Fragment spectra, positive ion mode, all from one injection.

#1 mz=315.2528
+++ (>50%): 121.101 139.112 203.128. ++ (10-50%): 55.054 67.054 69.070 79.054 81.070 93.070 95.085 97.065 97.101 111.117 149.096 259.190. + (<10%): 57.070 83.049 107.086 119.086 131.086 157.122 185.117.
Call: Putatively Dibutyl sebacate (C18H34O4, [M+H]+): CCCCOC(=O)CCCCCCCCC(=O)OCCCC. (Fatty Acyls). It comes off at 438 s.
Annotated peaks: 259.190: C14H27O4+ (*OC(=O)CCCCCCCCC(=O)OCCCC); 203.128: C10H19O4+; 185.117: C10H17O3+; 157.122: C9H17O2+ (*CCCCC(=O)OCCCC); 149.096: C10H13O+; 139.112: C9H15O+; 131.086: C10H11+; 121.101: C9H13+; 119.086: C9H11+; 111.117: C8H15+; 107.086: C8H11+; 97.101: C7H13+; 97.065: C6H9O+; 95.085: C7H11+; 93.070: C7H9+; 83.049: C5H7O+; 81.070: C6H9+; 79.054: C6H7+; 69.070: C5H9+; 67.054: C5H7+; 57.070: C4H9+ (*CCCC); 55.054: C4H7+

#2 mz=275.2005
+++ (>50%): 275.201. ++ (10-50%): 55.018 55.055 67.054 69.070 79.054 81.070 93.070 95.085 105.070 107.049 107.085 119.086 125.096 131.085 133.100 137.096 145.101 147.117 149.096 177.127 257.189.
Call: Ion formula C18H27O2+; adduct and structure open. May be an in-source fragment. (p = 1.00). It comes off at 438 s.
Annotated peaks: 275.201: C18H27O2+ (precursor); 257.189: C18H25O+ loss of H2O; 177.127: C12H17O+ loss of C6H10O; 149.096: C10H13O+; 147.117: C11H15+; 145.101: C11H13+; 137.096: C9H13O+; 133.100: C10H13+; 131.085: C10H11+; 125.096: C8H13O+; 119.086: C9H11+; 107.085: C8H11+; 107.049: C7H7O+; 105.070: C8H9+; 95.085: C7H11+; 93.070: C7H9+; 81.070: C6H9+; 79.054: C6H7+; 69.070: C5H9+; 67.054: C5H7+; 55.055: C4H7+; 55.018: C3H3O+

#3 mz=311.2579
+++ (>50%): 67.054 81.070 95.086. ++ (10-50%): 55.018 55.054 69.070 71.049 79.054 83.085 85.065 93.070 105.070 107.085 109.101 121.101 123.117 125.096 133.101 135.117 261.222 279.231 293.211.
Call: Ion formula C19H35O3+; adduct and structure open. (p = 1.00). It comes off at 438 s.
Annotated peaks: 279.231: C18H31O2+ loss of CH4O; 261.222: C18H29O+ loss of CH6O2; 135.117: C10H15+; 133.101: C10H13+; 125.096: C8H13O+; 123.117: C9H15+; 121.101: C9H13+; 109.101: C8H13+; 107.085: C8H11+; 105.070: C8H9+; 95.086: C7H11+; 93.070: C7H9+; 85.065: C5H9O+; 83.085: C6H11+; 81.070: C6H9+; 79.054: C6H7+; 71.049: C4H7O+; 69.070: C5H9+; 67.054: C5H7+; 55.054: C4H7+; 55.018: C3H3O+

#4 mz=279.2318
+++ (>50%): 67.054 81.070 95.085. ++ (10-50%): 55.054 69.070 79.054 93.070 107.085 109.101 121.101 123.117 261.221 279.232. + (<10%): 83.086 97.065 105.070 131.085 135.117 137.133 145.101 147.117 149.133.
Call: Ion formula C18H31O2+; adduct and structure open. Class: Fatty Acyls. (p = 1.00). It comes off at 439 s.
Annotated peaks: 279.232: C18H31O2+ (precursor); 261.221: C18H29O+ loss of H2O; 149.133: C11H17+; 147.117: C11H15+; 145.101: C11H13+; 137.133: C10H17+; 135.117: C10H15+; 131.085: C10H11+; 123.117: C9H15+; 121.101: C9H13+; 109.101: C8H13+; 107.085: C8H11+; 105.070: C8H9+; 97.065: C6H9O+; 95.085: C7H11+; 93.070: C7H9+; 83.086: C6H11+; 81.070: C6H9+; 79.054: C6H7+; 69.070: C5H9+; 67.054: C5H7+; 55.054: C4H7+

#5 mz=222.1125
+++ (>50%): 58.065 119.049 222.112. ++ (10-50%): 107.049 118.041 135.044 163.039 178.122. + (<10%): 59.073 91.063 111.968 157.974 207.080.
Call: Ion formula C12H16NO3+; adduct and structure open. (p = 1.00). It comes off at 439 s.
Annotated peaks: 222.112: C12H16NO3+ (precursor); 178.122: C11H16NO+ loss of CO2; 163.039: C9H7O3+ loss of C3H9N; 135.044: C8H7O2+ loss of C4H9NO; 119.049: C8H7O+; 118.041: C8H6O+•; 107.049: C7H7O+; 58.065: C3H8N+

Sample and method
Species: Mus musculus
Mass spectrometer: Q Exactive
Sample: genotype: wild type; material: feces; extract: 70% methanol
Dataset: BAAT knockout mouse metabolome
Tags: Mouse, bile acid, BAAT
Accession: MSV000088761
